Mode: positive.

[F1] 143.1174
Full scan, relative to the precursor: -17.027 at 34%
55.054[109] C4H7+,67.054[62] C5H7+,81.069[114] C6H9+,108.081[69] C7H10N+,109.064[51],118.967[115],126.091[1000] C7H12NO+,143.117[219] precursor
The ion is C7H15N2O+. It comes off at 7.5 min. Collision energy 35.

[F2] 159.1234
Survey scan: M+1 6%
55.054[92],58.028[161] C2H4NO+,60.055[67],72.080[220] C4H10N+,99.091[103] C5H11N2+,100.075[1000] C5H10NO+,114.102[61] C5H12N3+,117.102[76] C5H13N2O+,142.097[214] C6H12N3O+,159.123[304] precursor
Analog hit: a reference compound | CCCCC(=O)NCCCCN=C(N)N | [M+H]+ | delta -56.0626 | -C4H8. Likely C6H14N4O, observed as [M+H]+. The link is tentative. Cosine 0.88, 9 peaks. It comes off at 7.5 min. Collision energy 35.

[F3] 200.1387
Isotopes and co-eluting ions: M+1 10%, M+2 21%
57.070[71] C4H9+,70.065[1000] C4H8N+,103.086[44] C4H11N2O+,141.102[106] C7H13N2O+,169.096[51] C8H13N2O2+,200.139[31] precursor
The ion is C9H18N3O2+. Class: Carboxylic acids and derivatives. It comes off at 7.5 min. Collision energy 35.

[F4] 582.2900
89.059[723],120.080[372] C8H10N+,127.086[715] C6H11N2O+,133.085[294],136.075[450] C8H10NO+,215.138[911] C10H19N2O3+,272.159[1000] C12H22N3O4+,281.294[319],282.278[630],582.288[596] precursor
Likely formula C30H39N5O7 ([M+H]+, ion C30H40N5O7+). Class: Polypeptides. It comes off at 7.5 min. Collision energy 35.
Chance of each structure for C30H39N5O7 [M+H]+: CC(C)C(NC(=O)C1CCCN1C(=O)CNC(=O)C(Cc1ccc(O)cc1)NC(=O)C(N)Cc1ccccc1)C(=O)O, p=0.30; CC(C)C(NC(=O)C1CCCN1C(=O)CNC(=O)C(Cc1ccccc1)NC(=O)C(N)Cc1ccc(O)cc1)C(=O)O (in silico), p=0.08; none of these, p=0.62

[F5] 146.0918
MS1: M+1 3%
60.055[236],62.929[50],69.033[151] C4H5O+,86.060[1000] C4H8NO+,87.044[807] C4H7O2+,87.063[106],104.070[132] C4H10NO2+,111.055[95] C5H7N2O+,128.081[109] C5H10N3O+,146.092[684] precursor
Likely formula C5H11N3O2 ([M+H]+, ion C5H12N3O2+). It comes off at 7.5 min. Collision energy 35.
Chance of each structure for C5H11N3O2 [M+H]+: 4-guanidinobutanoic acid, NC(N)=NCCCC(=O)O, p=0.40; 4-(hydrazinylmethylideneamino)butanoic acid, NN=CNCCCC(=O)O, p=0.09; none of these, p=0.51

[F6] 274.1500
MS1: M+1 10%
70.065[830] C4H8N+,71.049[340] C4H7O+,90.054[131] C3H8NO2+,98.059[136] C5H8NO+,112.086[292] C5H10N3+,115.086[175] C5H11N2O+,185.102[151] C7H13N4O2+,215.102[340] C9H15N2O4+,229.129[512] C9H17N4O3+,274.150[1000] precursor
Likely formula C10H19N5O4 ([M+H]+, ion C10H20N5O4+). Class: Carboxylic acids and derivatives. It comes off at 7.5 min. Collision energy 35.

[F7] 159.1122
55.054[143] C4H7+,57.044[308] C2H5N2+,58.028[179] C2H4NO+,72.080[234] C4H10N+,86.096[158] C5H12N+,99.091[155] C5H11N2+,100.075[1000] C5H10NO+,113.107[408] C6H13N2+,142.097[227],159.112[120] precursor
Likely formula C7H14N2O2 ([M+H]+, ion C7H15N2O2+). It comes off at 7.6 min. Collision energy 35.

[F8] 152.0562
55.029[54] C2H3N2+,80.024[24] C3H2N3+,82.040[52] C3H4N3+,107.035[24] C4H3N4+,109.050[39] C4H5N4+,110.034[252] C4H4N3O+,128.045[188],134.046[30] C5H4N5+,135.029[133] C5H3N4O+,152.056[1000] precursor
The ion is C5H6N5O+. Class: Imidazopyrimidines. It comes off at 7.6 min. Collision energy 35.

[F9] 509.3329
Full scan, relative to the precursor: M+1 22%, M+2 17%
70.065[33],86.096[105] C5H12N+,89.059[56],111.881[25],124.999[74] C2H6O4P+,133.086[26],184.072[1000] C5H15NO4P+,301.976[25],360.377[27],509.335[34] precursor
The ion is C24H50N2O7P+. It comes off at 7.6 min. Collision energy 35.
Chance of each structure for C24H49N2O7P [M+H]+: CCCCCCCCCCCCCCCC(=O)NC(COP(=O)([O-])OCC[N+](C)(C)C)C(=O)O, p=0.14; none of these, p=0.86

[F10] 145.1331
58.028[46] C2H4NO+,62.929[265],85.076[144] C4H9N2+,86.060[1000] C4H8NO+,86.096[89] C5H12N+,103.086[73] C4H11N2O+,103.955[33],121.966[211],128.106[57] C7H14NO+
Likely formula C7H16N2O ([M+H]+, ion C7H17N2O+). It comes off at 7.6 min. Collision energy 35.

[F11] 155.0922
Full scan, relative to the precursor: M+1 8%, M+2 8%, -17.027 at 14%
56.998[36],68.049[72] C4H6N+,70.064[36],85.076[1000] C4H9N2+,110.071[820] C5H8N3+,127.097[333] C5H11N4+,138.091[82],149.907[42],155.092[193] precursor
Likely formula C6H10N4O ([M+H]+, ion C6H11N4O+). It comes off at 7.6 min. Collision energy 35.

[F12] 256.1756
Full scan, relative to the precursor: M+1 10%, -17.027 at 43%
70.065[563] C4H8N+,72.080[123] C4H10N+,98.060[973] C5H8NO+,114.102[314] C5H12N3+,125.070[91] C6H9N2O+,126.054[115] C6H8NO2+,197.128[118] C10H17N2O2+,222.123[116],239.149[240] C11H19N4O2+,256.176[1000] precursor
Likely formula C11H21N5O2 ([M+H]+, ion C11H22N5O2+). Class: Carboxylic acids and derivatives. It comes off at 7.7 min. Collision energy 35.
Chance of each structure for C11H21N5O2 [M+H]+: NC(N)=NCCCCNC(=O)C1CCCN1C=O, p=0.34; none of these, p=0.66

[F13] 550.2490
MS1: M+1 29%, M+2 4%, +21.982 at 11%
89.059[87] C4H9O2+,136.075[1000] C8H10NO+,197.127[85] C10H17N2O2+,223.107[340] C11H15N2O3+,239.101[220] C11H15N2O4+,251.101[92] C12H15N2O4+,326.133[85] C14H20N3O6+,429.212[92],447.222[82] C22H31N4O6+,457.207[80] C23H29N4O6+
Likely formula C25H35N5O9 ([M+H]+, ion C25H36N5O9+). Class: Polypeptides. It comes off at 7.7 min. Collision energy 35.
Chance of each structure for C25H35N5O9 [M+H]+: CC(C)CC(NC(=O)C1CCC(=O)N1)C(=O)NC(CO)C(=O)NC(Cc1ccc(O)cc1)C(=O)NCC(=O)O (in silico), p=0.12; CCC(C)C(NC(=O)C1CCC(=O)N1)C(=O)NC(CO)C(=O)NC(Cc1ccc(O)cc1)C(=O)NCC(=O)O (in silico), p=0.04; none of these, p=0.84

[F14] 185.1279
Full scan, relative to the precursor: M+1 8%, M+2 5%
57.934[50],70.065[1000] C4H8N+,75.945[51],88.075[168] C4H10NO+,116.971[371],117.979[342],139.987[138],140.995[82],161.969[39],185.128[178] precursor
Likely formula C9H16N2O2 ([M+H]+, ion C9H17N2O2+). Class: Carboxylic acids and derivatives. It comes off at 7.7 min. Collision energy 35.
Chance of each structure for C9H16N2O2 [M+H]+: morpholin-4-yl(pyrrolidin-2-yl)methanone, O=C(C1CCCN1)N1CCOCC1, p=0.28; none of these, p=0.72

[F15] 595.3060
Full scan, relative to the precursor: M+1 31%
124.979[98],136.075[1000] C8H10NO+,223.107[301] C11H15N2O3+,239.102[274],326.134[92],339.222[97] C13H31N4O6+,429.213[134],457.205[169],475.219[145],550.248[113] C25H36N5O9+
Likely formula C27H39N5O9 ([M+NH4]+, ion C27H43N6O9+). Class: Polypeptides. It comes off at 7.7 min. Collision energy 35.

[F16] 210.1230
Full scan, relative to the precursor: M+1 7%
68.049[31] C4H6N+,70.065[415] C4H8N+,95.060[27] C5H7N2+,97.075[22] C5H9N2+,113.070[151] C5H9N2O+,151.086[23] C8H11N2O+,165.101[13],182.128[40] C9H16N3O+,210.123[1000] precursor
Likely formula C10H15N3O2 ([M+H]+, ion C10H16N3O2+). It comes off at 7.7 min. Collision energy 35.

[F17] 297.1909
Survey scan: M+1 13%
70.065[658] C4H8N+,72.080[237] C4H10N+,129.102[1000] C6H13N2O+,141.102[171] C7H13N2O+,169.096[79] C8H13N2O2+,200.139[144] C9H18N3O2+,210.123[102] C10H16N3O2+,226.118[51] C10H16N3O3+,279.181[53] C14H23N4O2+,297.191[153] precursor
Likely formula C14H24N4O3 ([M+H]+, ion C14H25N4O3+). Class: Carboxylic acids and derivatives. It comes off at 7.8 min. Collision energy 35.

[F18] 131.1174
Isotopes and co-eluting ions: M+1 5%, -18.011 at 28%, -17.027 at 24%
57.070[115] C4H9+,58.028[208] C2H4NO+,69.069[619] C5H9+,71.033[110],79.010[102],86.060[436] C4H8NO+,86.096[1000] C5H12N+,89.115[142],114.091[590] C6H12NO+,131.117[282] precursor
The ion is C6H15N2O+. Class: Carboxylic acids and derivatives. It comes off at 7.8 min. Collision energy 35.

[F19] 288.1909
72.080[1000] C4H10N+,73.877[69],86.096[244] C5H12N+,132.101[207] C6H14NO2+,143.117[133] C7H15N2O+,157.096[89] C7H13N2O2+,175.863[65],189.123[227] C8H17N2O3+
Likely formula C13H25N3O4 ([M+H]+, ion C13H26N3O4+). Class: Polypeptides. It comes off at 7.8 min. Collision energy 35.
Chance of each structure for C13H25N3O4 [M+H]+: Val-Gly-Ile, CCC(C)C(NC(=O)CNC(=O)C(N)C(C)C)C(=O)O, p=0.36; Val-Gly-Leu, CC(C)CC(NC(=O)CNC(=O)C(N)C(C)C)C(=O)O, p=0.09; none of these, p=0.55

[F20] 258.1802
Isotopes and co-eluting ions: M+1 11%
62.958[86],70.065[212] C4H8N+,85.063[113],86.060[325] C4H8NO+,86.096[540] C5H12N+,88.075[1000] C4H10NO+,143.117[428] C7H15N2O+,145.097[754] C6H13N2O2+
Likely formula C12H23N3O3 ([M+H]+, ion C12H24N3O3+). Class: Carboxylic acids and derivatives. It comes off at 7.9 min. Collision energy 35.
Chance of each structure for C12H23N3O3 [M+H]+: CC(C)CC(N)C(=O)NCC(=O)N1CCOCC1 (in silico), p=0.14; 2-amino-3-methyl-N-(2-morpholin-4-yl-2-oxoethyl)pentanamide, CCC(C)C(N)C(=O)NCC(=O)N1CCOCC1, p=0.04; none of these, p=0.82

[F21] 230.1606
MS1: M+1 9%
58.065[139] C3H8N+,72.080[856] C4H10N+,100.075[763] C5H10NO+,114.061[132],114.102[505] C5H12N3+,143.117[166] C7H15N2O+,171.112[186] C8H15N2O2+,230.160[1000] precursor
Likely formula C9H19N5O2 ([M+H]+, ion C9H20N5O2+). Class: Carboxylic acids and derivatives. It comes off at 7.9 min. Collision energy 35.
Chance of each structure for C9H19N5O2 [M+H]+: CC(NC=O)C(=O)NCCCCNC(=N)N (in silico), p=0.16; none of these, p=0.84

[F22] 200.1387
57.070[230] C4H9+,63.891[69],72.080[619] C4H10N+,74.096[122] C4H12N+,88.930[70],129.102[1000] C6H13N2O+,167.194[81]
The ion is C9H18N3O2+. Class: Carboxylic acids and derivatives. It comes off at 7.9 min. Collision energy 35.

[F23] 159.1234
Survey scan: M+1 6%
55.054[24],56.049[31],57.069[220] C4H9+,60.055[59],82.065[31],99.091[43] C5H11N2+,100.075[1000] C5H10NO+,142.097[45] C6H12N3O+,159.123[156] precursor
Likely formula C6H14N4O ([M+H]+, ion C6H15N4O+). It comes off at 8.0 min. Collision energy 35.

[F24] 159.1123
56.049[25],57.069[195] C4H9+,60.055[45],72.080[78] C4H10N+,82.065[27],99.091[51] C5H11N2+,100.075[1000] C5H10NO+,113.107[22],142.097[48],159.112[33] precursor
Likely formula C7H14N2O2 ([M+H]+, ion C7H15N2O2+). It comes off at 8.0 min. Collision energy 35.

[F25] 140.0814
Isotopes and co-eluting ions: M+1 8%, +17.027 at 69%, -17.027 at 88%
54.034[26],57.934[92],68.049[66] C4H6N+,81.044[1000] C4H5N2+,95.060[485] C5H7N2+,99.055[43] C4H7N2O+,116.971[61],123.055[979] C6H7N2O+,140.081[61] precursor
The ion is C6H10N3O+. It comes off at 8.0 min. Collision energy 35.

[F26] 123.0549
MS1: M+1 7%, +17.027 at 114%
52.913[22],54.033[48] C3H4N+,57.048[22],59.058[25],60.062[24],68.049[121] C4H6N+,81.044[1000] C4H5N2+,95.060[350] C5H7N2+,99.055[33],123.055[397] precursor
The ion is C6H7N2O+. Class: Azoles. It comes off at 8.0 min. Collision energy 35.

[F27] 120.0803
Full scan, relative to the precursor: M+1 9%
77.038[76] C6H5+,91.054[249] C7H7+,93.069[141] C7H9+,95.049[539],102.046[22],103.054[979] C8H7+,105.044[117],118.064[52],120.080[1000] precursor
The ion is C8H10N+. May be an in-source fragment. It comes off at 8.1 min. Collision energy 35.

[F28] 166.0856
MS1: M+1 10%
79.054[22] C6H7+,91.054[26] C7H7+,93.069[48] C7H9+,95.049[32] C6H7O+,103.054[277] C8H7+,107.049[22] C7H7O+,120.080[1000] C8H10N+
Neutral formula C9H11NO2 ([M+H]+); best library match Phenylalanine, SMILES c1cccc(CC(N)C(=O)O)c1. Regioisomers cannot be ruled out by MS2. Class: Organic acids and derivatives > Carboxylic acids and derivatives. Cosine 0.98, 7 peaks. It comes off at 8.1 min. Collision energy 35.

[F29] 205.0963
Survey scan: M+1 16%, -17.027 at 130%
115.054[82] C9H7+,117.069[59] C9H9+,118.065[724] C8H8N+ from *c1c[nH]c2ccccc12,132.080[133] C9H10N+ from *Cc1c[nH]c2ccccc12,143.072[133] C10H9N+•,144.080[264] C10H10N+,146.059[1000] C9H8NO+,159.091[89] C10H11N2+ tryptophan immonium,170.059[121] C11H8NO+,188.070[868] C11H10NO2+
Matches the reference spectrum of Tryptophan. Formula C11H12N2O2, ion [M+H]+, structure c12ccccc1c(CC(N)C(=O)O)c[nH]2. A positional isomer or stereoisomer could give the same spectrum. (Indoles and derivatives). It comes off at 8.2 min. Collision energy 35.

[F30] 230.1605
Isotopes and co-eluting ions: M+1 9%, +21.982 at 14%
70.065[932] C4H8N+,74.060[266] C3H8NO+,95.060[274] C5H7N2+,98.059[556] C5H8NO+,112.086[249] C5H10N3+,115.086[738] C5H11N2O+,171.112[434] C8H15N2O2+,196.107[378],213.133[198] C9H17N4O2+,230.160[1000] precursor
Likely formula C9H19N5O2 ([M+H]+, ion C9H20N5O2+). Class: Carboxylic acids and derivatives. It comes off at 8.2 min. Collision energy 35.
Chance of each structure for C9H19N5O2 [M+H]+: 2-amino-5-(diaminomethylideneamino)-N-propanoylpentanamide, CCC(=O)NC(=O)C(N)CCCN=C(N)N, p=0.30; CCC(=O)NC(CCCN=C(N)N)C(N)=O (in silico), p=0.07; CC(=O)CNC(=O)C(N)CCCN=C(N)N, p=0.03; none of these, p=0.60

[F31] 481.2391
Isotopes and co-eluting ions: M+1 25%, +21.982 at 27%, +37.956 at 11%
70.065[688] C4H8N+,98.059[613] C5H8NO+,126.054[581] C6H8NO2+,141.102[250] C7H13N2O+,186.123[783] C8H16N3O2+,211.107[615] C10H15N2O3+,239.102[1000],278.112[244] C13H16N3O4+,296.123[959] C13H18N3O5+,393.176[529]
Likely formula C21H32N6O7 ([M+H]+, ion C21H33N6O7+). It comes off at 8.3 min. Collision energy 35.
Chance of each structure for C21H32N6O7 [M+H]+: CC(NC(=O)C1CCCN1C(=O)CNC(=O)C1CC(O)CN1C(=O)C1CCCN1C=O)C(N)=O (in silico), p=0.22; none of these, p=0.78

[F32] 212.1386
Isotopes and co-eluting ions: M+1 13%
67.045[35],70.065[1000] C4H8N+,80.074[36],115.086[279] C5H11N2O+,142.975[36],155.084[44],174.826[42],197.132[62],212.139[87] precursor
Likely formula C10H17N3O2 ([M+H]+, ion C10H18N3O2+). Class: Carboxylic acids and derivatives. It comes off at 8.3 min. Collision energy 35.

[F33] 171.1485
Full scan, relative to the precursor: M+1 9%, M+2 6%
70.081[54],71.974[68],72.080[134] C4H10N+,80.107[54],88.107[67],113.070[601] C5H9N2O+,114.054[88],124.972[59],135.129[59],155.117[1000] C8H15N2O+
The ion is C9H19N2O+. It comes off at 8.3 min. Collision energy 35.

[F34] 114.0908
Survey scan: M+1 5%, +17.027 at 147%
55.054[91] C4H7+,67.054[90] C5H7+,69.069[318] C5H9+,71.085[133] C5H11+,72.080[156] C4H10N+,79.054[362] C6H7+,95.049[92],96.080[99] C6H10N+,97.064[136] C6H9O+,114.091[1000] precursor
The ion is C6H12NO+. It comes off at 8.3 min. Collision energy 35.

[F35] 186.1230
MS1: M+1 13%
70.065[1000] C4H8N+,141.101[137] C7H13N2O+,169.096[37],186.123[30] precursor
Likely formula C8H15N3O2 ([M+H]+, ion C8H16N3O2+). Class: Carboxylic acids and derivatives. It comes off at 8.3 min. Collision energy 35.
Chance of each structure for C8H15N3O2 [M+H]+: N-[(2S)-1-amino-1-oxopropan-2-yl]pyrrolidine-2-carboxamide, CC(NC(=O)C1CCCN1)C(N)=O, p=0.32; none of these, p=0.68

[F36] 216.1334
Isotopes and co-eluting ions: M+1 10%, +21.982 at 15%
68.049[153] C4H6N+,86.060[1000] C4H8NO+,103.086[127] C4H11N2O+,143.081[105] C6H11N2O2+,171.075[67] C7H11N2O3+,216.133[53] precursor
Likely formula C9H17N3O3 ([M+H]+, ion C9H18N3O3+). Class: Carboxylic acids and derivatives. It comes off at 8.3 min. Collision energy 35.
Chance of each structure for C9H17N3O3 [M+H]+: CCNC(=O)CNC(=O)C1CC(O)CN1, p=0.43; CN(C)C(=O)CNC(=O)C1CC(O)CN1, p=0.36; none of these, p=0.21

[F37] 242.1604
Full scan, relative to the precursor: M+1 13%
70.065[213] C4H8N+,86.060[346] C4H8NO+,115.086[67] C5H11N2O+,128.081[642] C5H10N3O+,129.102[82] C6H13N2O+,138.091[155] C8H12NO+,152.914[49],183.112[1000] C9H15N2O2+,220.776[48],242.160[197] precursor
Likely formula C10H19N5O2 ([M+H]+, ion C10H20N5O2+). Class: Carboxylic acids and derivatives. It comes off at 8.3 min. Collision energy 35.
Chance of each structure for C10H19N5O2 [M+H]+: NC(=O)C1CCCN1C(=O)CCCN=C(N)N (in silico), p=0.15; NC(N)=NCCCC(=O)NC(=O)C1CCCN1 (in silico), p=0.04; NC(N)=NCCCC(=O)NC1CCCNC1=O (in silico), p=0.03; none of these, p=0.78

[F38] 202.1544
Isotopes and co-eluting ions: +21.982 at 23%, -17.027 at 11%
65.883[157],72.080[1000] C4H10N+,82.894[163],86.060[763] C4H8NO+,86.062[149],102.091[164] C5H12NO+,103.086[426] C4H11N2O+,144.101[767] C7H14NO2+,176.832[189]
The ion is C9H20N3O2+. Class: Carboxylic acids and derivatives. It comes off at 8.4 min. Collision energy 35.

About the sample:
Source: Homo sapiens
Mass spectrometer: Obitrap ID-X Tribrid
Study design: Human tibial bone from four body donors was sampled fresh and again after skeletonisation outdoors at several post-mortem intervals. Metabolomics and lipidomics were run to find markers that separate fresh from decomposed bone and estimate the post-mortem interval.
This injection: material: tibial bone; time: 2-10 days (fresh, pre-placement); clinical group: deceased body donor; method: HILIC, positive ESI, metabolomics; decomposition stage: Fresh
Dataset: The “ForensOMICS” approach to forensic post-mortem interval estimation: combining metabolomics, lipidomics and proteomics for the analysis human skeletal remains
